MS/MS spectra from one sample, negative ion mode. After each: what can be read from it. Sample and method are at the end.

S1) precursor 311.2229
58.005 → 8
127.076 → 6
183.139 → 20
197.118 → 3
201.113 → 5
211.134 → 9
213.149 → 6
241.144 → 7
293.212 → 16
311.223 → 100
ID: Composition C18H31O4-; not identified further. Class: Fatty Acyls. Collision energy 27.5.
Peaks:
- 311.223 precursor
- 293.212 C18H29O3- loss of H2O
- 241.144 C13H21O4- loss of C5H10
- 213.149 C12H21O3- loss of C6H10O
- 211.134 C12H19O3-
- 201.113 C10H17O4-
- 197.118 C11H17O3-
- 183.139 C11H19O2-
- 127.076 C7H11O2-

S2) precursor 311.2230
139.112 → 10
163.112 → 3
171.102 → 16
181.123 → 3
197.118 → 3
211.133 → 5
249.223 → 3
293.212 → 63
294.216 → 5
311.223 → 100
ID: Composition C18H31O4-; not identified further. Class: Fatty Acyls. Collision energy 27.5.
Peaks:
- 311.223 precursor
- 293.212 C18H29O3- loss of H2O
- 249.223 C17H29O- loss of CH2O3
- 211.133 C12H19O3-
- 197.118 C11H17O3-
- 181.123 C11H17O2-
- 171.102 C9H15O3-
- 139.112 C9H15O-

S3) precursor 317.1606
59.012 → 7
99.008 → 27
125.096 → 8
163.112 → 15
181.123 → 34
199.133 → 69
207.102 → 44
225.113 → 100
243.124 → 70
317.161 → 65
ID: Composition C15H25O7-; not identified further. Collision energy 27.5.
Peaks:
- 317.161 precursor
- 243.124 C12H19O5- loss of C3H6O2
- 225.113 C12H17O4- loss of C3H8O3
- 207.102 C12H15O3-
- 199.133 C11H19O3-
- 181.123 C11H17O2-
- 163.112 C11H15O-
- 125.096 C8H13O-

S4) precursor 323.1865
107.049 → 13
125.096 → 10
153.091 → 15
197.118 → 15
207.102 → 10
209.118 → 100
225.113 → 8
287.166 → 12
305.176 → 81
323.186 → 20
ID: Ion C18H27O5-, likely [M-H]- of C18H28O5; structure open. Collision energy 27.5.
Structure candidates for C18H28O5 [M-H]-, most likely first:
- 13% CCC=CCC1(O)C(=O)C=CC1(O)CCCCCCCC(=O)O (in silico)
- 87% not listed
Peaks:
- 323.186 precursor
- 305.176 C18H25O4- loss of H2O
- 287.166 C18H23O3- loss of 2 H2O
- 225.113 C12H17O4- loss of C6H10O
- 209.118 C12H17O3-
- 207.102 C12H15O3-
- 197.118 C11H17O3-
- 153.091 C9H13O2-

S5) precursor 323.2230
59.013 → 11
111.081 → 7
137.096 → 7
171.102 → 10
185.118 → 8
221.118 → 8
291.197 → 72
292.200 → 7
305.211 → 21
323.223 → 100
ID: Ion C19H31O4-, likely [M-H]- of C19H32O4; structure open. Class: Fatty Acyls. Collision energy 27.5.
Peaks:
- 323.223 precursor
- 291.197 C18H27O3- loss of CH4O
- 221.118 C13H17O3-
- 185.118 C10H17O3-
- 171.102 C9H15O3-

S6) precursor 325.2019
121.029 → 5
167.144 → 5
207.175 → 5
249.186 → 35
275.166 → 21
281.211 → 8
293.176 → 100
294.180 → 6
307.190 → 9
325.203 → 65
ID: Composition C18H29O5-; not identified further. Collision energy 27.5.
Peaks:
- 325.203 precursor
- 293.176 C17H25O4- loss of CH4O
- 275.166 C17H23O3- loss of CH6O2
- 249.186 C16H25O2- loss of C2H4O3
- 207.175 C14H23O-
- 167.144 C11H19O-
- 121.029 C7H5O2-

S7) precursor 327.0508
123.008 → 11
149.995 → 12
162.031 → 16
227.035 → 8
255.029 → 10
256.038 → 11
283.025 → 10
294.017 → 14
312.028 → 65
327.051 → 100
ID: Ion C17H11O7-, likely [M-H]- of C17H12O7; structure open. Collision energy 27.5.
Peaks:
- 327.051 precursor
- 256.038 C14H8O5-•
- 227.035 C13H7O4-
- 162.031 C9H6O3-•

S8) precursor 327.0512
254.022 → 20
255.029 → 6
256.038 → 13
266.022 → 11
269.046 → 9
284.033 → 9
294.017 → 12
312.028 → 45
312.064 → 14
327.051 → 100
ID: Ion C17H11O7-, likely [M-H]- of C17H12O7; structure open. Collision energy 27.5.
Structure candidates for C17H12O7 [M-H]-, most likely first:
- 11% Boeravinone O, COc1cc(O)c2c(=O)c3c(oc2c1)C(O)Oc1c(O)cccc1-3
- 7% COc1cc(O)c2c(=O)c3c(oc2c1)C(O)Oc1cc(O)ccc1-3 (in silico)
- 82% not listed
Peaks:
- 327.051 precursor
- 284.033 C15H8O6-•
- 269.046 C15H9O5- loss of C2H2O2
- 256.038 C14H8O5-•

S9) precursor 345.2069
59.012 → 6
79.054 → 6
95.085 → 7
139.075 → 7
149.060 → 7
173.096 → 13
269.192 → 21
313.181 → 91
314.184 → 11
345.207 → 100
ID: Composition C21H29O4-; not identified further. Class: Prenol lipids. Collision energy 27.5.
Peaks:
- 345.207 precursor
- 313.181 C20H25O3- loss of CH4O
- 269.192 C19H25O- loss of C2H4O3
- 173.096 C12H13O-

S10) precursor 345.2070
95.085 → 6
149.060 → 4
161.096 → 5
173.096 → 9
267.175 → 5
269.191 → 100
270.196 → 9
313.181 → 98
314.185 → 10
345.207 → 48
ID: Composition C21H29O4-; not identified further. Class: Prenol lipids. Collision energy 27.5.
Peaks:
- 345.207 precursor
- 313.181 C20H25O3- loss of CH4O
- 269.191 C19H25O- loss of C2H4O3
- 267.175 C19H23O- loss of C2H6O3
- 173.096 C12H13O-

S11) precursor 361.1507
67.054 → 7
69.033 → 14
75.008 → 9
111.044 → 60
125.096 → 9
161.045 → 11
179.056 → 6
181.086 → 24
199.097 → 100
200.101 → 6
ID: Ion C16H25O9-, likely [M-H]- of C16H26O9; structure open. Collision energy 27.5.
Peaks:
- 199.097 C10H15O4-
- 181.086 C10H13O3-
- 179.056 C6H11O6-
- 161.045 C6H9O5-
- 125.096 C8H13O-

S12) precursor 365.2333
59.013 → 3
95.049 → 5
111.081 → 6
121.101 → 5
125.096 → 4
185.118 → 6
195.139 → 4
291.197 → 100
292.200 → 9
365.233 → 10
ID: Composition C21H33O5-; not identified further. Collision energy 27.5.
Peaks:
- 365.233 precursor
- 291.197 C18H27O3- loss of C3H6O2
- 185.118 C10H17O3-
- 125.096 C8H13O-

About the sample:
Organism listed for the study: Albizia julibrissin
MS platform: Q Exactive
Project: Reference metabolome of Albizia julibrissin, several tissues, redundant spectra removed
